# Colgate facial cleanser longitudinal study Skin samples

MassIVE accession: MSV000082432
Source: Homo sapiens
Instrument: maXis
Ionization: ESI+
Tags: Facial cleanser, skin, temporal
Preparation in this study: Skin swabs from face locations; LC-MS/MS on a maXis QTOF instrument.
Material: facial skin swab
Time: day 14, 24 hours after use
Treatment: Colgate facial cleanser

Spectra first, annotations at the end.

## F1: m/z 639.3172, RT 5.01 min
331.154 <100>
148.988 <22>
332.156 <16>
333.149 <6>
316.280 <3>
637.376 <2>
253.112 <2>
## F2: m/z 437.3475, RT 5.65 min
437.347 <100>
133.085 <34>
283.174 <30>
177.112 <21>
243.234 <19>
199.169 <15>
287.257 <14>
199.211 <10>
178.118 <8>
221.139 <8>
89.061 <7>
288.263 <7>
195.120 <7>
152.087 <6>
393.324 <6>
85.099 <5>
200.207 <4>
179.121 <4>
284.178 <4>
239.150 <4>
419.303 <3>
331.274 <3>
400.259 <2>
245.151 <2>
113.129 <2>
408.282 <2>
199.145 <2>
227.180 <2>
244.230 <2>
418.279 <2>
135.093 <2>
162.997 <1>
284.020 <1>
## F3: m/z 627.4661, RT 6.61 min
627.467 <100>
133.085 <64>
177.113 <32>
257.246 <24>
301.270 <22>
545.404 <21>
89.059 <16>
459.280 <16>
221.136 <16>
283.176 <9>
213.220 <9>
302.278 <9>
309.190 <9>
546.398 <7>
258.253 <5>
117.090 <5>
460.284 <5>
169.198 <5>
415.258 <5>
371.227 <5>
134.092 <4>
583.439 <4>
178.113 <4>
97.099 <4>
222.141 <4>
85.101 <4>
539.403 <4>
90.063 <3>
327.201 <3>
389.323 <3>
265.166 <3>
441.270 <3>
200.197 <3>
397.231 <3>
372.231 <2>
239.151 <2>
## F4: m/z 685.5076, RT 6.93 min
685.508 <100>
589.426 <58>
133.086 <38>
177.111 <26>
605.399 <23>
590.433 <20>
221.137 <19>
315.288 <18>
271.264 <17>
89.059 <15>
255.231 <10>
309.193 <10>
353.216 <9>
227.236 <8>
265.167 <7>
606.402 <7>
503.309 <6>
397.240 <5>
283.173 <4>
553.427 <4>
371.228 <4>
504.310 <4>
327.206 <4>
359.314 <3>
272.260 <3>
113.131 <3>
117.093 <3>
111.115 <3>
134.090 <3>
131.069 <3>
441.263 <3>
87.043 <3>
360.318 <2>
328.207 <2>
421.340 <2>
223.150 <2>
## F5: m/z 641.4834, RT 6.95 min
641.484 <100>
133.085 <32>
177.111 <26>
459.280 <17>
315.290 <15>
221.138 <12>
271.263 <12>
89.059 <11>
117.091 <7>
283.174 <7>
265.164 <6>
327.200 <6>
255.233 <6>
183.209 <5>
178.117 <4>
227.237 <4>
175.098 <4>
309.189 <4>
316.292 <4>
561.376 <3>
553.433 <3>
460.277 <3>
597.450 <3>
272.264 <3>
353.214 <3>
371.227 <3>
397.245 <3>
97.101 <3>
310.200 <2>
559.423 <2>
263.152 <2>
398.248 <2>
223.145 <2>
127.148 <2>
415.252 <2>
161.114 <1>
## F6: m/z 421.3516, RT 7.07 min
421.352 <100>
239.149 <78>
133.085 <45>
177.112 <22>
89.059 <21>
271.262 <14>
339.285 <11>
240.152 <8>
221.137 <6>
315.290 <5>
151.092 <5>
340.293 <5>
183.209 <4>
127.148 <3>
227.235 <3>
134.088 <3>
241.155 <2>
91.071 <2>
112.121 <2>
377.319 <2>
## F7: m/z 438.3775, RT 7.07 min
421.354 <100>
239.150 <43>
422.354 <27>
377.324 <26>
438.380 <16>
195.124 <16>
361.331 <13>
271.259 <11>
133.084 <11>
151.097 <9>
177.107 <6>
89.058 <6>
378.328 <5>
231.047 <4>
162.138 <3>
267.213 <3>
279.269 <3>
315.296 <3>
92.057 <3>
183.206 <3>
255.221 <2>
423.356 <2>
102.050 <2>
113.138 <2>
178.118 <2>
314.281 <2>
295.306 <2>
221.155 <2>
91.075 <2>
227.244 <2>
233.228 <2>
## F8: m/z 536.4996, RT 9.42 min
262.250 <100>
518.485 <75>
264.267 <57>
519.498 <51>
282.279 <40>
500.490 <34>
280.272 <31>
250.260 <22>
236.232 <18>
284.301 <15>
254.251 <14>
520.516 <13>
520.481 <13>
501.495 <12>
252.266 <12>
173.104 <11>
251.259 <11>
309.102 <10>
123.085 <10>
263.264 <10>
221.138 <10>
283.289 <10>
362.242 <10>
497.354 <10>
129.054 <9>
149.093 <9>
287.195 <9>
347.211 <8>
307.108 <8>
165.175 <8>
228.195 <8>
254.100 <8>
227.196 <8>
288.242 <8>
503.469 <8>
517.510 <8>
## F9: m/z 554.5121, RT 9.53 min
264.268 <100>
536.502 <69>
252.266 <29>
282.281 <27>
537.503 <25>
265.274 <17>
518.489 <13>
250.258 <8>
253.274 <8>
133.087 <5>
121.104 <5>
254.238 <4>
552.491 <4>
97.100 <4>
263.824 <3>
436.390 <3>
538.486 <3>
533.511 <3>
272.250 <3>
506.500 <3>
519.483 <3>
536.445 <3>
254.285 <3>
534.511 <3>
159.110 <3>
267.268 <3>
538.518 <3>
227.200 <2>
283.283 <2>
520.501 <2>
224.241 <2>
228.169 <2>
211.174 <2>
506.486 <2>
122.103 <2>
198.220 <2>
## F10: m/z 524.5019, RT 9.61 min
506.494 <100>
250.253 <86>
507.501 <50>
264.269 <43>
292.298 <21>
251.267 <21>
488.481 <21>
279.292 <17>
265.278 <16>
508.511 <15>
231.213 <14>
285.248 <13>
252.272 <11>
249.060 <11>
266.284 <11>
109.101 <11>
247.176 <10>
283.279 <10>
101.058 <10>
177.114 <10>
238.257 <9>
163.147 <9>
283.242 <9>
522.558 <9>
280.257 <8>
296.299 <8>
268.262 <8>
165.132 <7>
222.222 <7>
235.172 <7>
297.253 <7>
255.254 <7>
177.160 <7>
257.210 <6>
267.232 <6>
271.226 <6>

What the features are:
F1 (639.3172): The ion is C28H56NaO10S2+.
Annotated peaks: 148.988 C2H6NaO4S+
F2 (437.3475): Likely formula C23H48O7 ([M+H]+, ion C23H49O7+). Class: Organooxygen compounds.
Annotated peaks: 437.347 C23H49O7+ precursor | 287.257 C17H35O3+ | 283.174 C12H27O7+ | 239.150 C10H23O6+ | 227.180 C17H23+ | 221.139 C10H21O5+ | 199.169 C12H23O2+ | 177.112 C8H17O4+ | 133.085 C6H13O3+ | 89.061 C4H9O2+
Candidates for C23H48O7 [M+H]+, with the chance of each: CCCCCCCCCCCOCCOCCOCCOCCOCCOCCO 40% | none of these 60%
F3 (627.4661): Likely formula C32H66O11 ([M+H]+, ion C32H67O11+). Class: Organooxygen compounds.
Annotated peaks: 627.467 C32H67O11+ precursor | 583.439 C30H63O10+ loss of C2H4O | 545.404 C30H57O8+ loss of C2H10O3 | 459.280 C20H43O11+ | 441.270 C20H41O10+ | 389.323 C22H45O5+ | 371.227 C16H35O9+ | 327.201 C14H31O8+ | 309.190 C14H29O7+ | 283.176 C12H27O7+ | 257.246 C16H33O2+ | 213.220 C14H29O+ | 177.113 C8H17O4+ | 133.085 C6H13O3+ | 117.090 C6H13O2+ | 89.059 C4H9O2+ | 85.101 C6H13+
Candidates for C32H66O11 [M+H]+, with the chance of each: CCCCCCCCCCCCOCCOCCOCCOCCOCCOCCOCCOCCOCCOCCO 46% | none of these 54%
F4 (685.5076): Likely formula C35H72O12 ([M+H]+, ion C35H73O12+). Class: Organooxygen compounds.
Annotated peaks: 685.508 C35H73O12+ precursor | 589.426 C32H61O9+ loss of C3H12O3 | 553.427 C29H61O9+ | 503.309 C22H47O12+ | 397.240 C18H37O9+ | 371.228 C16H35O9+ | 359.314 C21H43O4+ | 353.216 C16H33O8+ | 315.288 C19H39O3+ | 283.173 C12H27O7+ | 271.264 C17H35O2+ | 255.231 C16H31O2+ | 227.236 C15H31O+ | 221.137 C10H21O5+ | 177.111 C8H17O4+ | 133.086 C6H13O3+ | 131.069 C6H11O3+ | 113.131 C8H17+ | 89.059 C4H9O2+ | 87.043 C4H7O2+
Candidates for C35H72O12 [M+H]+, with the chance of each: CCCCCCCCCCCCCOCCOCCOCCOCCOCCOCCOCCOCCOCCOCCOCCO 20% | CC(C)CCCCCCCCCCOCCOCCOCCOCCOCCOCCOCCOCCOCCOCCOCCO 4% | none of these 76%
F5 (641.4834): Likely formula C33H68O11 ([M+H]+, ion C33H69O11+). Class: Organooxygen compounds.
Annotated peaks: 641.484 C33H69O11+ precursor | 559.423 C31H59O8+ loss of C2H10O3 | 553.433 C29H61O9+ loss of C4H8O2 | 459.280 C20H43O11+ | 415.252 C18H39O10+ | 397.245 C18H37O9+ | 371.227 C16H35O9+ | 353.214 C16H33O8+ | 327.200 C14H31O8+ | 315.290 C19H39O3+ | 309.189 C14H29O7+ | 283.174 C12H27O7+ | 271.263 C17H35O2+ | 265.164 C12H25O6+ | 255.233 C16H31O2+ | 227.237 C15H31O+ | 221.138 C10H21O5+ | 177.111 C8H17O4+ | 133.085 C6H13O3+ | 127.148 C9H19+ | 117.091 C6H13O2+ | 97.101 C7H13+ | 89.059 C4H9O2+
Candidates for C33H68O11 [M+H]+, with the chance of each: C13-Alcohol-10-ethoxylate, CCCCCCCCCCCCCOCCOCCOCCOCCOCCOCCOCCOCCOCCOCCO 24% | CC(C)CCCCCCCCCCOCCOCCOCCOCCOCCOCCOCCOCCOCCOCCO 6% | none of these 70%
F6 (421.3516): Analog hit: Laureth-5 | CCCCCCCCCCCCOCCOCCOCCOCCOCCO | [M+H]+ | delta +14.0157 | +CH2. 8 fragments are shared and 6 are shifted. So [M+H]+ of C23H48O6. The formula is firmer than the structure. May be an in-source fragment of F7.
Annotated peaks: 421.352 C23H49O6+ precursor | 239.149 C10H23O6+ | 183.209 C13H27+ | 127.148 C9H19+
F7 (438.3775): Likely formula C23H48O6 ([M+NH4]+, ion C23H52NO6+). Class: Organooxygen compounds.
Annotated peaks: 438.380 C23H52NO6+ precursor | 421.354 C23H49O6+ loss of NH3 | 377.324 C21H45O5+ loss of C2H7NO | 361.331 C21H45O4+ loss of C2H7NO2 | 239.150 C10H23O6+ | 151.097 C6H15O4+
Candidates for C23H48O6 [M+NH4]+, with the chance of each: 2-[2-[2-[2-(2-tridecoxyethoxy)ethoxy]ethoxy]ethoxy]ethanol, CCCCCCCCCCCCCOCCOCCOCCOCCOCCO 37% | CCCCCCCCCCC(C)COCCOCCOCCOCCOCCO (in silico) 3% | none of these 60%
F8 (536.4996): ceramide; Cer 34:2;O2; C34H65NO3; [M+H]+. Only the total of carbons and double bonds is known.
Annotated peaks: 282.279 C18H36NO+ | 264.267 C18H34N+ | 252.266 C17H34N+ | 228.195 C13H26NO2+ | 129.054 C6H9O3+
F9 (554.5121): Likely formula C34H67NO4 ([M+H]+, ion C34H68NO4+).
Annotated peaks: 536.502 C34H66NO3+ loss of H2O | 518.489 C34H64NO2+ loss of 2 H2O | 264.268 C18H34N+ | 252.266 C17H34N+
F10 (524.5019): Likely formula C33H65NO3 ([M+H]+, ion C33H66NO3+). Class: Sphingolipids.
Annotated peaks: 506.494 C33H64NO2+ loss of H2O | 488.481 C33H62NO+ loss of 2 H2O | 292.298 C20H38N+ | 283.242 C21H31+ | 271.226 C16H31O3+ | 268.262 C17H34NO+ | 267.232 C17H31O2+ | 266.284 C18H36N+ | 264.269 C18H34N+ | 257.210 C15H29O3+ | 250.253 C17H32N+ | 222.222 C15H28N+ | 163.147 C12H19+ | 109.101 C8H13+
